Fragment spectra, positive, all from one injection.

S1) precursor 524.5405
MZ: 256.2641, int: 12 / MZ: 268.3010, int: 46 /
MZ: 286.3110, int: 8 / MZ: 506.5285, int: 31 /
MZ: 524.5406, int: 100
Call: Ion C34H70NO2+, likely [M+H]+ of C34H69NO2; structure open. It comes off at 441 s.
Ranked candidates for C34H69NO2 [M+H]+: 30% N-[(2S,3R)-3-hydroxyoctadecan-2-yl]hexadecanamide, CCCCCCCCCCCCCCCC(=O)NC(C)C(O)CCCCCCCCCCCCCCC; 70% not listed
Annotated peaks: 256.2641 C16H34NO+; 268.3010 C18H38N+; 286.3110 C18H40NO+; 506.5285 C34H68NO+; 524.5406 precursor

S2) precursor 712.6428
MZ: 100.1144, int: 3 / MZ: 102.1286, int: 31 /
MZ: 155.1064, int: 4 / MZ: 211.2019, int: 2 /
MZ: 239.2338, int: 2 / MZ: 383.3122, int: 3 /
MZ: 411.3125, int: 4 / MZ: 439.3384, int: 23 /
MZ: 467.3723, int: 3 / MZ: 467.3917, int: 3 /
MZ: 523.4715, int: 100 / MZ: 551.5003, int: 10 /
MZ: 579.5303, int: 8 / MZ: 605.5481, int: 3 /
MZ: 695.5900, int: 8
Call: Ion formula C43H86NO6+; adduct and structure open. Class: Glycerolipids. It comes off at 493 s.
Annotated peaks: 523.4715 C33H63O4+; 551.5003 C35H67O4+; 579.5303 C37H71O4+

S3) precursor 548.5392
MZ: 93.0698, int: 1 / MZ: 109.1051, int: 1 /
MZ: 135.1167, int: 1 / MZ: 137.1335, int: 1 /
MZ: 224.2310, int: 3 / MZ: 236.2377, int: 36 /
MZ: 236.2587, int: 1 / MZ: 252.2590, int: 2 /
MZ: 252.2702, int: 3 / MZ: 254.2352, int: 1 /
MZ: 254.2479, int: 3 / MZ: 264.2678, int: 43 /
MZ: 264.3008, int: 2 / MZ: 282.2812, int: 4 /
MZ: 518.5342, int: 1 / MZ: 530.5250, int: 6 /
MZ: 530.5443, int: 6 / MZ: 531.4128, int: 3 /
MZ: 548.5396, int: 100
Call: Ion formula C36H70NO2+; adduct and structure open. Class: Sphingolipids. It comes off at 439 s.
Annotated peaks: 236.2377 C16H30N+; 252.2702 C17H34N+; 254.2479 C16H32NO+; 264.2678 C18H34N+; 282.2812 C18H36NO+; 548.5396 precursor

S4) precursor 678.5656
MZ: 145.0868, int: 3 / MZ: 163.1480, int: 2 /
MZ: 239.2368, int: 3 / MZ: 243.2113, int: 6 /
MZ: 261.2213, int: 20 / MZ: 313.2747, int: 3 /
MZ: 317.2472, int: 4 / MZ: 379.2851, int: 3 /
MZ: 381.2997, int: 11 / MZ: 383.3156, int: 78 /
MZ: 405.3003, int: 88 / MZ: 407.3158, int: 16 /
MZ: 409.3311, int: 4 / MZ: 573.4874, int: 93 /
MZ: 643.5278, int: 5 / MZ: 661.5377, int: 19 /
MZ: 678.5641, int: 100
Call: Ion C41H76NO6+, likely [M+NH4]+ of C41H72O6; structure open. Class: Glycerolipids. It comes off at 488 s.
Annotated peaks: 243.2113 C18H27+; 261.2213 C18H29O+; 317.2472 C21H33O2+; 381.2997 C23H41O4+; 383.3156 C23H43O4+; 405.3003 C25H41O4+; 407.3158 C25H43O4+; 409.3311 C25H45O4+; 573.4874 C37H65O4+; 643.5278 C41H71O5+; 661.5377 C41H73O6+; 678.5641 precursor

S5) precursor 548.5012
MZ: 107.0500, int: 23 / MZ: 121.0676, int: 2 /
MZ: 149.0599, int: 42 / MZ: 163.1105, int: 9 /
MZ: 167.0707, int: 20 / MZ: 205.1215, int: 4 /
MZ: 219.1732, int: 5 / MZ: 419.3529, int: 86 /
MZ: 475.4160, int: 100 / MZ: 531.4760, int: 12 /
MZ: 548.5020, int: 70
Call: Ion formula C35H66NO3+; adduct and structure open. Class: Fatty Acyls. It comes off at 485 s.
Annotated peaks: 107.0500 C7H7O+; 149.0599 C9H9O2+; 167.0707 C9H11O3+; 219.1732 C15H23O+; 419.3529 C27H47O3+; 475.4160 C31H55O3+; 531.4760 C35H63O3+; 548.5020 precursor

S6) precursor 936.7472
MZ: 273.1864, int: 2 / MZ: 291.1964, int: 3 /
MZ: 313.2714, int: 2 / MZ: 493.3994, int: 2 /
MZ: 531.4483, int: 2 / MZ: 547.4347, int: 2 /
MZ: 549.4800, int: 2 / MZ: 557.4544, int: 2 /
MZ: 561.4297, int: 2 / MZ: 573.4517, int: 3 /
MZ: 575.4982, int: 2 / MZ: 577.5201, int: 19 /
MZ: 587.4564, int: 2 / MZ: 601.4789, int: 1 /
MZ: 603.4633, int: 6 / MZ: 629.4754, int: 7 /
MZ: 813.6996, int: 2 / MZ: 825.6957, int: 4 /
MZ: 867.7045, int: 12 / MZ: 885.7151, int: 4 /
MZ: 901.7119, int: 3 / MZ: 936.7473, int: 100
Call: Unassigned. It comes off at 481 s.

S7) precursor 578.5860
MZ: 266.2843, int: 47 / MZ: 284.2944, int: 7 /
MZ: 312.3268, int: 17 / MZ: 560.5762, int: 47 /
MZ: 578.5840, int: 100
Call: Ion formula C38H76NO2+; adduct and structure open. It comes off at 477 s.
Annotated peaks: 266.2843 C18H36N+; 284.2944 C18H38NO+; 312.3268 C20H42NO+; 560.5762 C38H74NO+; 578.5840 precursor

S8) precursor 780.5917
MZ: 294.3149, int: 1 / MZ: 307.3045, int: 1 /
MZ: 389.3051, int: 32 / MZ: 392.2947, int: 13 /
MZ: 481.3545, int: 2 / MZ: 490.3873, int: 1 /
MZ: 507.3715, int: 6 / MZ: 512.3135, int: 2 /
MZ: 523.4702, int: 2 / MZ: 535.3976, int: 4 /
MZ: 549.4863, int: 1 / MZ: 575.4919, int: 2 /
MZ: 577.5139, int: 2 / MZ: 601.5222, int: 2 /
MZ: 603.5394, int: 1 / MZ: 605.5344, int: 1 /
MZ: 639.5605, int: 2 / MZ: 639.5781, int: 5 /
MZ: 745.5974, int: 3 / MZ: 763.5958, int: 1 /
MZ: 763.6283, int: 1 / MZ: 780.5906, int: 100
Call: Ion C45H83NO7P+, likely [M+H]+ of C45H82NO7P; structure open. Class: Glycerophospholipids. It comes off at 453 s.
Annotated peaks: 389.3051 C25H41O3+; 490.3873 C30H52NO4+; 512.3135 C27H47NO6P+; 523.4702 C33H63O4+; 780.5906 precursor

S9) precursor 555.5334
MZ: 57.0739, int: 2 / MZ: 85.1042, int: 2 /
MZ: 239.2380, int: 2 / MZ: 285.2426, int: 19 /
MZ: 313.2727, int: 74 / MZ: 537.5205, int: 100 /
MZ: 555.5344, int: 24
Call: Ion formula C35H71O4+; adduct and structure open. Class: Glycerolipids. It comes off at 495 s.
Annotated peaks: 285.2426 C17H33O3+; 313.2727 C19H37O3+; 537.5205 C35H69O3+; 555.5344 precursor

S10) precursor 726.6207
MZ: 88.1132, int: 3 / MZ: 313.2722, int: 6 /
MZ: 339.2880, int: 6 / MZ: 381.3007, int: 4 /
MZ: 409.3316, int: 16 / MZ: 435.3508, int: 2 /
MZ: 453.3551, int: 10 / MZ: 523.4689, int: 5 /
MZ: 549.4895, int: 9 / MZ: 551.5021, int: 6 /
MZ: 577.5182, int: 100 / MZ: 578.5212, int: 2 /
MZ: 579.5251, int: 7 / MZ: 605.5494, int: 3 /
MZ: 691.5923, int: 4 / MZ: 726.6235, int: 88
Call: Ion formula C43H84NO7+; adduct and structure open. Class: Glycerolipids. It comes off at 493 s.
Annotated peaks: 313.2722 C19H37O3+; 339.2880 C21H39O3+; 381.3007 C23H41O4+; 409.3316 C25H45O4+; 453.3551 C27H49O5+; 523.4689 C33H63O4+; 549.4895 C35H65O4+; 551.5021 C35H67O4+; 577.5182 C37H69O4+; 726.6235 precursor

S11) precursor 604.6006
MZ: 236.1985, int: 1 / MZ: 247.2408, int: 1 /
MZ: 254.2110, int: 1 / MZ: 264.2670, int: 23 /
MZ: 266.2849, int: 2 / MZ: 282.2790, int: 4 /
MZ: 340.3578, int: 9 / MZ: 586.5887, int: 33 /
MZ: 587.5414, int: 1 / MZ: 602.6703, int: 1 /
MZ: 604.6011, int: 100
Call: Lipid: Cer 18:1;O2/22:0 (C40H79NO3, [M+H-H2O]+). Double-bond positions are not determined. It comes off at 490 s.
Annotated peaks: 264.2670 C18H34N+; 266.2849 C18H36N+; 282.2790 C18H36NO+; 340.3578 C22H46NO+; 586.5887 C40H76NO+; 604.6011 precursor

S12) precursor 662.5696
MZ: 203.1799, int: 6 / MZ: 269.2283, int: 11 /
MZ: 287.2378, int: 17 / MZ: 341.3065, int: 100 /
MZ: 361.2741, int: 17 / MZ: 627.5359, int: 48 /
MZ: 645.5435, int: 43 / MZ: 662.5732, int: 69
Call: Lipid: DG 18:0_20:4 (C41H72O5, [M+NH4]+). Chain lengths come from the fragments; sn-positions and double-bond positions are open. It comes off at 480 s.
Annotated peaks: 203.1799 C15H23+; 269.2283 C20H29+; 287.2378 C20H31O+; 341.3065 C21H41O3+; 361.2741 C23H37O3+; 627.5359 C41H71O4+; 645.5435 C41H73O5+; 662.5732 precursor

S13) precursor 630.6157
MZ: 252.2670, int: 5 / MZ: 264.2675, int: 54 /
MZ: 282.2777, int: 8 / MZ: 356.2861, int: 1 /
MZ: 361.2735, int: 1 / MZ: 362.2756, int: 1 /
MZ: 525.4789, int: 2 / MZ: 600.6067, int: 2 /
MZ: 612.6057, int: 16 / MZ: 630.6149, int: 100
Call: Ion formula C42H80NO2+; adduct and structure open. Class: Sphingolipids. It comes off at 501 s.
Annotated peaks: 252.2670 C17H34N+; 264.2675 C18H34N+; 282.2777 C18H36NO+; 612.6057 C42H78NO+; 630.6149 precursor

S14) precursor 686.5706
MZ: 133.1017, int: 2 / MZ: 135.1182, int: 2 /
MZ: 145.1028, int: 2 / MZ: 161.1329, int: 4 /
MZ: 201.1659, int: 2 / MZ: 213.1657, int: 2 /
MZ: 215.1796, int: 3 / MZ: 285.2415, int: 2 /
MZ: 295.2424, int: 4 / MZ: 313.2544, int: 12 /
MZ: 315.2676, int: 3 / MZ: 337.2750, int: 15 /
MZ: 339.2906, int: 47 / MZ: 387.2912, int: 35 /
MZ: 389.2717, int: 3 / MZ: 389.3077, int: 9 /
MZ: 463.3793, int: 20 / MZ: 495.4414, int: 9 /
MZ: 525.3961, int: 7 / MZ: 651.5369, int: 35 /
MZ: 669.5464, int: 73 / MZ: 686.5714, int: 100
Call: [M+NH4]+ of DG 18:1_22:5, C43H72O5 (rule-based lipid annotation). It comes off at 452 s.
Annotated peaks: 161.1329 C12H17+; 295.2424 C22H31+; 313.2544 C22H33O+; 315.2676 C22H35O+; 337.2750 C21H37O3+; 339.2906 C21H39O3+; 387.2912 C25H39O3+; 389.3077 C25H41O3+; 463.3793 C29H51O4+; 495.4414 C31H59O4+; 651.5369 C43H71O4+; 669.5464 C43H73O5+; 686.5714 precursor

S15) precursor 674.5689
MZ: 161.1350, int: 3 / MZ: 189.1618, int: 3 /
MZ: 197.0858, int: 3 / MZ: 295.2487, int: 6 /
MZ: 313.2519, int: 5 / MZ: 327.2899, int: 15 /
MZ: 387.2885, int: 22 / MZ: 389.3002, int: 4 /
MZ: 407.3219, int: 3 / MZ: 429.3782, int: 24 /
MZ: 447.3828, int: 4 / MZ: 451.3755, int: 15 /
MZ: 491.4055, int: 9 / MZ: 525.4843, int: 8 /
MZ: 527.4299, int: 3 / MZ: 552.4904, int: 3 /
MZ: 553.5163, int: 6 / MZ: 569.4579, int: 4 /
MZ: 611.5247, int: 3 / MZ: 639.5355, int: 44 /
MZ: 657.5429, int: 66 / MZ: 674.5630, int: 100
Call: Level 4: C42H76NO5+. It comes off at 460 s.
Annotated peaks: 313.2519 C22H33O+; 327.2899 C20H39O3+; 387.2885 C25H39O3+; 447.3828 C29H51O3+; 451.3755 C28H51O4+; 525.4843 C33H65O4+; 553.5163 C35H69O4+; 639.5355 C42H71O4+; 657.5429 C42H73O5+

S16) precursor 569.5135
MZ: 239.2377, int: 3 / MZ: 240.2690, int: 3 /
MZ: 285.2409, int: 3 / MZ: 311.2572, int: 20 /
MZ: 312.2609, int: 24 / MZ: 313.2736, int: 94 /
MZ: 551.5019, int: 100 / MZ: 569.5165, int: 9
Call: Ion formula C35H69O5+; adduct and structure open. Class: Glycerolipids. It comes off at 464 s.
Annotated peaks: 311.2572 C19H35O3+; 313.2736 C19H37O3+; 551.5019 C35H67O4+; 569.5165 precursor

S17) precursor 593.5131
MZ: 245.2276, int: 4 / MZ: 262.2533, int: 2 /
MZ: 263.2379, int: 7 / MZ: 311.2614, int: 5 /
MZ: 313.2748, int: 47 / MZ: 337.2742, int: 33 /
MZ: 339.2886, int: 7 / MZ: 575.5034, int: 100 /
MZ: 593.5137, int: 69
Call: Ion C37H69O5+, likely [M+H]+ of C37H68O5; structure open. Class: Glycerolipids. It comes off at 449 s.
Annotated peaks: 245.2276 C18H29+; 263.2379 C18H31O+; 313.2748 C19H37O3+; 337.2742 C21H37O3+; 339.2886 C21H39O3+; 575.5034 C37H67O4+; 593.5137 precursor

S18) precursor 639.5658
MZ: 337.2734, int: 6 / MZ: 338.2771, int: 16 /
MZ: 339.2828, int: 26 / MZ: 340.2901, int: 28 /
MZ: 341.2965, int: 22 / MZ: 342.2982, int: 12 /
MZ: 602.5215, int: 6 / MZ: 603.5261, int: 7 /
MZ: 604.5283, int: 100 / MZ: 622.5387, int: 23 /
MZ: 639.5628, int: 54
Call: Ion formula C38H75N2O5+; adduct and structure open. Another ion of the same compound would help confirm this. It comes off at 455 s.
Annotated peaks: 337.2734 C21H37O3+; 341.2965 C23H37N2+; 342.2982 C20H40NO3+; 604.5283 C38H70NO4+; 622.5387 C38H72NO5+; 639.5628 precursor

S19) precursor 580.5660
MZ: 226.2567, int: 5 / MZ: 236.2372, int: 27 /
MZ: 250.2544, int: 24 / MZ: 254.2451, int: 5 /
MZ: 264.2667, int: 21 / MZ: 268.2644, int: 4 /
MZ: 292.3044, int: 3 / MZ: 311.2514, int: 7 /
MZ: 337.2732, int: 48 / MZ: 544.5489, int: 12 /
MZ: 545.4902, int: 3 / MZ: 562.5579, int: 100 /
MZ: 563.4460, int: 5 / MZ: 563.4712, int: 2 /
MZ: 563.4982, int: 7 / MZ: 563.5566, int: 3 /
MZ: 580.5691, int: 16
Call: Ion C37H74NO3+, likely [M+H]+ of C37H73NO3; structure open. Class: Sphingolipids. It comes off at 457 s.
Annotated peaks: 236.2372 C16H30N+; 250.2544 C17H32N+; 264.2667 C18H34N+; 268.2644 C17H34NO+; 544.5489 C37H70NO+; 562.5579 C37H72NO2+; 580.5691 precursor

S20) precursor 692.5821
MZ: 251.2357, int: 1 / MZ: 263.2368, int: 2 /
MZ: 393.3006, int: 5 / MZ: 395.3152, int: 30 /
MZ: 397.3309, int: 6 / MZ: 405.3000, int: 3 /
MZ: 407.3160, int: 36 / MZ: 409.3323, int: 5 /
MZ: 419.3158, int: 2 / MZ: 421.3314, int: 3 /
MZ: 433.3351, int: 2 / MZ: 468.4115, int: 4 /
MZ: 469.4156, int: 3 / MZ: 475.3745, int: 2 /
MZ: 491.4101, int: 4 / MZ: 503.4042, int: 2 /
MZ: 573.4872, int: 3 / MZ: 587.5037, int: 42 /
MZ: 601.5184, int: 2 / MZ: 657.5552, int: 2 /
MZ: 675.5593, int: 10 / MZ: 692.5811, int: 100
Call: Lipid: TG 39:3 (C42H74O6, [M+NH4]+). It comes off at 496 s.
Annotated peaks: 263.2368 C18H31O+; 393.3006 C24H41O4+; 395.3152 C24H43O4+; 397.3309 C24H45O4+; 405.3000 C25H41O4+; 407.3160 C25H43O4+; 409.3323 C25H45O4+; 419.3158 C26H43O4+; 421.3314 C26H45O4+; 491.4101 C31H55O4+; 573.4872 C37H65O4+; 587.5037 C38H67O4+; 601.5184 C39H69O4+; 675.5593 C42H75O6+; 692.5811 precursor

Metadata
Sample origin: Homo sapiens
Treatment: vehicle control (untreated)
Material: white adipose tissue
Method: positive ion mode
Study: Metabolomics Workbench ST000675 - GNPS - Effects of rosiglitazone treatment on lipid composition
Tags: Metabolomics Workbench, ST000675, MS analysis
